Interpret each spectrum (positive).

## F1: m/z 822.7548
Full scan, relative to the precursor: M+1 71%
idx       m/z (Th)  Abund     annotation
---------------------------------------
1         57.0699   897       C4H9+
2         67.0541   278       C5H7+
3         69.0697   577       C5H9+
4         71.0855   875       C5H11+
5         81.0697   979       C6H9+
6         83.0852   980       C6H11+
7         85.1010   676       C6H13+
8         95.0852   1000      C7H11+
9         97.1010   450       C7H13+
10        109.1011  442       C8H13+
11        121.1004  268       C9H13+
12        123.1165  416       C9H15+
13        549.4877  969       C35H65O4+
14        551.4996  462
Assignment: Ion formula C51H100NO6+; adduct and structure open. Class: Glycerolipids. Elutes at 1719 s. Energy setting: 30.

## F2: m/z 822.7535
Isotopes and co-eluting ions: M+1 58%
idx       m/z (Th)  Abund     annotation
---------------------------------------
1         57.0700   318       C4H9+
2         71.0853   302       C5H11+
3         81.0695   452       C6H9+
4         88.1118   236
5         95.0853   410       C7H11+
6         549.4872  1000      C35H65O4+
7         551.4924  280
8         589.6202  224
9         770.5246  233
Assignment: Ion formula C51H100NO6+; adduct and structure open. Elutes at 1725 s. Energy setting: 30.

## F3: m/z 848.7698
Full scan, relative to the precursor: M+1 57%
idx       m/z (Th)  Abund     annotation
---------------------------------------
1         69.0698   93        C5H9+
2         71.0852   97        C5H11+
3         81.0698   197       C6H9+
4         83.0852   151       C6H11+
5         95.0853   211       C7H11+
6         97.1010   102       C7H13+
7         109.1008  182       C8H13+
8         121.1011  128       C9H13+
9         135.1166  135       C10H15+
10        239.2369  90        C16H31O+
11        265.2527  91        C18H33O+
12        549.4852  827       C35H65O4+
13        575.5020  1000      C37H67O4+
14        577.5171  847       C37H69O4+
Assignment: [M+NH4]+ of TG 50:2, C53H98O6 (rule-based lipid annotation). Elutes at 1722 s. Energy setting: 30.

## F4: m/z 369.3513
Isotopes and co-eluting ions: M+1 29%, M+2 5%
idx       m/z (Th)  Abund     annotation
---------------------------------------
1         81.0697   404       C6H9+
2         83.0853   233       C6H11+
3         95.0852   442       C7H11+
4         109.1012  512       C8H13+
5         121.1010  183       C9H13+
6         123.1165  235       C9H15+
7         135.1166  541       C10H15+
8         147.1167  635       C11H15+
9         149.1323  302       C11H17+
10        161.1323  788       C12H17+
11        175.1478  325       C13H19+ (loss of C14H26)
12        189.1646  172
13        215.1789  202       C16H23+ (loss of C11H22)
14        369.3495  1000      precursor
Assignment: Ion formula C27H45+; adduct and structure open. Class: Steroids and steroid derivatives. Elutes at 1717 s. Energy setting: 30.

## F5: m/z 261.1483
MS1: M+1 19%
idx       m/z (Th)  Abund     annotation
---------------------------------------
1         57.0699   156       C4H9+
2         71.0854   151       C5H11+ (loss of C11H10O3)
3         149.0230  1000      C8H5O3+ (loss of C8H16)
Assignment: Ion formula C16H21O3+; adduct and structure open. Elutes at 1721 s. Energy setting: 30.

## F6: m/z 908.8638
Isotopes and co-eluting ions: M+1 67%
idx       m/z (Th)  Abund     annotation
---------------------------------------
1         69.0698   110       C5H9+
2         71.0854   347       C5H11+
3         81.0698   126       C6H9+
4         83.0855   104       C6H11+
5         85.1007   298       C6H13+
6         92.0073   115
7         92.0113   120
8         95.0852   336       C7H11+
9         102.1275  162
10        109.1011  219       C8H13+
11        123.1166  159       C9H15+
12        551.4999  115
13        607.5656  1000      C39H75O4+
14        635.5952  336       C41H79O4+
Assignment: Ion formula C57H114NO6+; adduct and structure open. Elutes at 1726 s. Energy setting: 30.

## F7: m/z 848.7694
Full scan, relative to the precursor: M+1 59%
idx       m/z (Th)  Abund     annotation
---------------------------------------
1         69.0698   304       C5H9+
2         81.0698   490       C6H9+
3         83.0852   673       C6H11+
4         85.1010   226       C6H13+
5         92.0059   359
6         92.0122   413
7         93.0694   305       C7H9+
8         95.0853   626       C7H11+
9         97.1010   498       C7H13+
10        109.1010  287       C8H13+
11        135.1161  307       C10H15+
12        549.4811  916
13        575.5013  1000      C37H67O4+
14        577.5183  996       C37H69O4+
Assignment: Ion formula C53H102NO6+; adduct and structure open. Elutes at 1730 s. Energy setting: 30.

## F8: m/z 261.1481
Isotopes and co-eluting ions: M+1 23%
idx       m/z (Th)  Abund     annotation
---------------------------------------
1         57.0699   167       C4H9+
2         71.0853   155       C5H11+ (loss of C11H10O3)
3         149.0230  1000      C8H5O3+ (loss of C8H16)
Assignment: Ion formula C16H21O3+; adduct and structure open. Elutes at 1727 s. Energy setting: 30.

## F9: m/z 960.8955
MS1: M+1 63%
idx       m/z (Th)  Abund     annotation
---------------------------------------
1         67.0540   410       C5H7+
2         69.0697   490       C5H9+
3         71.0854   300       C5H11+
4         81.0698   738       C6H9+
5         83.0852   506       C6H11+
6         85.1007   320       C6H13+
7         95.0856   474       C7H11+
8         97.1010   297       C7H13+
9         109.1008  452       C8H13+
10        111.1160  301       C8H15+
11        121.1004  297       C9H13+
12        575.5001  1000      C37H67O4+
13        661.6046  707
14        689.6399  894       C45H85O4+
Assignment: Best ion formula, uncertain: C61H118NO6+. Elutes at 1723 s. Energy setting: 30.

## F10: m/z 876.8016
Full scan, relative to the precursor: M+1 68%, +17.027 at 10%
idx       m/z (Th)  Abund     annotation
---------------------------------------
1         63.0325   141
2         75.0088   129
3         121.1005  157       C9H13+
4         577.5173  1000      C37H69O4+
5         603.5306  456
6         605.5371  183       C38H71NO4+•
7         868.3950  205
Assignment: triacylglycerol; TG 52:2; C55H102O6; [M+NH4]+. Only the total of carbons and double bonds is known. Elutes at 1717 s. Energy setting: 30.

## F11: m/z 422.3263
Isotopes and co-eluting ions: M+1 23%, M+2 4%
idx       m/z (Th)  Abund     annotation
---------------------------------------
1         57.0698   90        C4H9+
2         71.0854   182       C5H11+
3         102.1270  47
4         149.0229  1000      C8H5O3+
5         167.0326  108       C8H7O4+
6         308.7853  48
7         313.0152  52
Assignment: C25H44NO4+; most likely C25H40O4 as [M+NH4]+. No structure assigned. Elutes at 1722 s. Energy setting: 30.

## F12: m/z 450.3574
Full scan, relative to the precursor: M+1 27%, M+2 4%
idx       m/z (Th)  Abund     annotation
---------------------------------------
1         60.0809   1000      C3H10N+
2         149.0230  111       C8H5O3+
Assignment: Best ion formula, uncertain: C27H48NO4+. Elutes at 1717 s. Energy setting: 30.

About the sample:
Species: Mus musculus
Acquired on: Thermo Q Exactive Orbitrap
Cobalamin: 500 nM
Treatment: iso-FA 16:0[D7] tracer
Material: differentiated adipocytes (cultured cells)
Strain: 3T3-L1
Genotype: Bckdha knockout
Time: 96 h
Dose: 100 uM
Dataset: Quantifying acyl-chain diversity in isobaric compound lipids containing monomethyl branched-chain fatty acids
